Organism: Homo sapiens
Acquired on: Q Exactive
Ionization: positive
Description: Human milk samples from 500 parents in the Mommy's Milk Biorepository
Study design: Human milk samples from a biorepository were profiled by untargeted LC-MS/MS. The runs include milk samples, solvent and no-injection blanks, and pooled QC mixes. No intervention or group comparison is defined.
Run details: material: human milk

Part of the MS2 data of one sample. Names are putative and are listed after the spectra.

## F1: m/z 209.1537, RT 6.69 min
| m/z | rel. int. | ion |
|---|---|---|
| 59.0370 | 17 |  |
| 67.0546 | 41 | C5H7+ |
| 69.0703 | 14 | C5H9+ |
| 72.0448 | 12 |  |
| 72.0811 | 15 |  |
| 79.0545 | 34 | C6H7+ |
| 81.0701 | 99 | C6H9+ |
| 82.0735 | 10 |  |
| 83.0856 | 15 | C6H11+ |
| 91.0543 | 11 | C7H7+ |
| 93.0700 | 28 | C7H9+ |
| 95.0856 | 100 | C7H11+ |
| 97.0648 | 11 | C6H9O+ |
| 98.0728 | 8 |  |
| 105.0699 | 11 | C8H9+ |
| 107.0855 | 44 | C8H11+ |
| 109.0649 | 12 | C7H9O+ |
| 109.1012 | 15 | C8H13+ |
| 111.0918 | 9 |  |
| 114.0914 | 14 |  |
| 117.0700 | 9 |  |
| 121.1011 | 12 | C9H13+ loss of C4H8O2 |
| 123.0804 | 11 | C8H11O+ loss of C5H10O |
| 131.0855 | 26 | C10H11+ loss of C3H10O2 |
| 133.1011 | 12 | C10H13+ loss of C3H8O2 |
| 139.1230 | 86 |  |
| 145.1013 | 9 | C11H13+ loss of C2H8O2 |
| 147.1169 | 10 | C11H15+ loss of C2H6O2 |
| 149.1326 | 19 | C11H17+ loss of C2H4O2 |
| 153.0912 | 12 | C9H13O2+ loss of C4H8 |
| 163.1481 | 18 | C12H19+ loss of CH2O2 |
| 167.1545 | 24 |  |
| 173.1325 | 52 | C13H17+ loss of 2 H2O |
| 174.1358 | 13 |  |
| 191.1430 | 18 | C13H19O+ loss of H2O |
| 209.1538 | 39 | C13H21O2+ (precursor) |
## F2: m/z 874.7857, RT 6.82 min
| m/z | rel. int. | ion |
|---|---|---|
| 55.0547 | 20 | C4H7+ |
| 57.0704 | 44 | C4H9+ |
| 67.0546 | 60 | C5H7+ |
| 69.0703 | 43 | C5H9+ |
| 71.0859 | 33 | C5H11+ |
| 79.0545 | 14 | C6H7+ |
| 81.0701 | 92 | C6H9+ |
| 83.0857 | 55 | C6H11+ |
| 85.1014 | 23 | C6H13+ |
| 91.0543 | 6 | C7H7+ |
| 91.8913 | 13 |  |
| 93.0700 | 24 | C7H9+ |
| 95.0856 | 100 | C7H11+ |
| 97.1013 | 36 | C7H13+ |
| 107.0858 | 10 | C8H11+ |
| 109.1013 | 58 | C8H13+ |
| 111.1169 | 12 | C8H15+ |
| 121.1013 | 24 | C9H13+ |
| 123.1168 | 24 | C9H15+ |
| 135.1169 | 24 | C10H15+ |
| 137.1325 | 9 | C10H17+ |
| 149.1325 | 12 | C11H17+ |
| 151.1482 | 6 | C11H19+ |
| 161.1327 | 6 | C12H17+ |
| 163.1481 | 6 | C12H19+ |
| 239.2373 | 6 | C16H31O+ |
| 245.2271 | 7 | C18H29+ |
| 247.2425 | 6 | C18H31+ |
| 263.2370 | 6 | C18H31O+ |
| 265.2527 | 13 | C18H33O+ |
| 313.2744 | 7 | C19H37O3+ |
| 339.2888 | 6 | C21H39O3+ |
| 575.5030 | 22 | C37H67O4+ |
| 576.5060 | 12 |  |
| 577.5198 | 24 | C37H69O4+ |
| 601.5208 | 6 | C39H69O4+ |
## F3: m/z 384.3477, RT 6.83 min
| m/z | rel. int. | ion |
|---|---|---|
| 55.0548 | 6 | C4H7+ |
| 57.0704 | 20 | C4H9+ |
| 60.0448 | 7 | C2H6NO+ |
| 69.0702 | 22 | C5H9+ |
| 71.0858 | 13 | C5H11+ |
| 81.0701 | 16 | C6H9+ |
| 83.0857 | 32 | C6H11+ |
| 85.1015 | 6 | C6H13+ |
| 91.8904 | 5 |  |
| 91.8928 | 8 |  |
| 93.0700 | 6 | C7H9+ |
| 95.0856 | 22 | C7H11+ |
| 97.0648 | 10 | C6H9O+ |
| 97.1013 | 26 | C7H13+ |
| 100.0758 | 8 | C5H10NO+ |
| 107.0857 | 5 | C8H11+ |
| 109.1013 | 10 | C8H13+ |
| 111.0805 | 8 | C7H11O+ |
| 111.1169 | 15 | C8H15+ |
| 114.0914 | 10 | C6H12NO+ |
| 121.1012 | 16 | C9H13+ |
| 123.1168 | 8 | C9H15+ |
| 125.0961 | 9 | C8H13O+ |
| 128.1073 | 9 | C7H14NO+ |
| 135.1169 | 14 | C10H15+ |
| 149.1325 | 13 | C11H17+ |
| 163.1483 | 10 | C12H19+ |
| 177.1639 | 6 | C13H21+ |
| 226.2162 | 5 | C14H28NO+ |
| 247.2424 | 5 |  |
| 268.2648 | 5 |  |
| 303.3051 | 18 | C22H39+ loss of CH7NO3 |
| 321.3151 | 29 | C22H41O+ loss of CH5NO2 |
| 322.3185 | 14 |  |
| 338.3418 | 100 | C22H44NO+ loss of CH2O2 |
| 339.3452 | 25 |  |
## F4: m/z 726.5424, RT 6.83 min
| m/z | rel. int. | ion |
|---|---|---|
| 55.0548 | 9 | C4H7+ |
| 57.0704 | 8 | C4H9+ |
| 67.0546 | 28 | C5H7+ |
| 69.0339 | 5 | C4H5O+ |
| 69.0702 | 15 | C5H9+ |
| 71.0859 | 4 | C5H11+ |
| 79.0544 | 7 | C6H7+ |
| 81.0701 | 37 | C6H9+ |
| 83.0857 | 12 | C6H11+ |
| 85.1013 | 5 | C6H13+ |
| 86.0965 | 10 | C5H12N+ |
| 91.0544 | 4 | C7H7+ |
| 91.8914 | 8 |  |
| 93.0699 | 13 | C7H9+ |
| 95.0856 | 31 | C7H11+ |
| 97.0649 | 6 | C6H9O+ |
| 97.1012 | 8 | C7H13+ |
| 105.0699 | 4 | C8H9+ |
| 107.0855 | 6 | C8H11+ |
| 109.1012 | 18 | C8H13+ |
| 119.0856 | 5 | C9H11+ |
| 121.1012 | 11 | C9H13+ |
| 123.1168 | 8 | C9H15+ |
| 133.1012 | 8 | C10H13+ |
| 135.1168 | 6 | C10H15+ |
| 137.1326 | 4 |  |
| 146.9817 | 13 |  |
| 147.1166 | 4 | C11H15+ |
| 184.0731 | 7 | C5H15NO4P+ |
| 245.2257 | 5 | C18H29+ |
| 292.3000 | 8 | C20H38N+ |
| 337.2740 | 100 | C21H37O3+ |
| 338.2772 | 22 |  |
| 339.2899 | 18 | C21H39O3+ |
| 390.2765 | 24 | C20H41NO4P+ |
| 391.2811 | 4 |  |
## F5: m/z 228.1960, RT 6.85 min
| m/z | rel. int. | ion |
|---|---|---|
| 55.0547 | 28 | C4H7+ |
| 67.0546 | 37 | C5H7+ |
| 69.0703 | 23 | C5H9+ |
| 79.0546 | 9 | C6H7+ |
| 81.0701 | 52 | C6H9+ |
| 83.0857 | 41 | C6H11+ |
| 85.0650 | 9 | C5H9O+ |
| 91.0542 | 6 | C7H7+ |
| 91.8925 | 10 |  |
| 93.0699 | 17 | C7H9+ |
| 95.0856 | 100 | C7H11+ |
| 96.0889 | 7 |  |
| 97.0650 | 9 | C6H9O+ |
| 97.1013 | 20 | C7H13+ |
| 98.1044 | 6 |  |
| 100.1123 | 13 | C6H14N+ |
| 105.0699 | 7 | C8H9+ |
| 107.0856 | 12 | C8H11+ |
| 109.1013 | 67 | C8H13+ |
| 111.0805 | 7 | C7H11O+ |
| 116.9517 | 9 |  |
| 117.9597 | 10 |  |
| 119.0856 | 24 | C9H11+ |
| 119.9753 | 15 |  |
| 133.1013 | 30 | C10H13+ loss of C3H13NO2 |
| 137.0962 | 9 |  |
| 147.1167 | 16 | C11H15+ loss of C2H11NO2 |
| 149.1326 | 10 | C11H17+ loss of C2H9NO2 |
| 151.0868 | 10 |  |
| 163.9652 | 15 |  |
| 175.1481 | 59 | C13H19+ loss of 2 H2O + NH3 |
| 176.1516 | 8 |  |
| 193.1590 | 14 | C13H21O+ loss of H2O + NH3 |

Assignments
F1 (209.1537): Ion formula C13H21O2+; adduct and structure open. (p = 0.99)
F2 (874.7857): Lipid: TG 52:3 (C55H100O6, [M+NH4]+).
F3 (384.3477): C23H46NO3+; most likely C23H45NO3 as [M+H]+. No structure assigned. (p = 0.94).
Candidates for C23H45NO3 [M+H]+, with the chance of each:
  23-amino-23-oxotricosanoic acid, NC(=O)CCCCCCCCCCCCCCCCCCCCCC(=O)O 0.14
  not listed 0.86
F4 (726.5424): Ion formula C41H77NO7P+; adduct and structure open. Likely class: Glycerophospholipids. (p = 1.00)
F5 (228.1960): Ion formula C13H26NO2+; adduct and structure open. (p = 1.00)
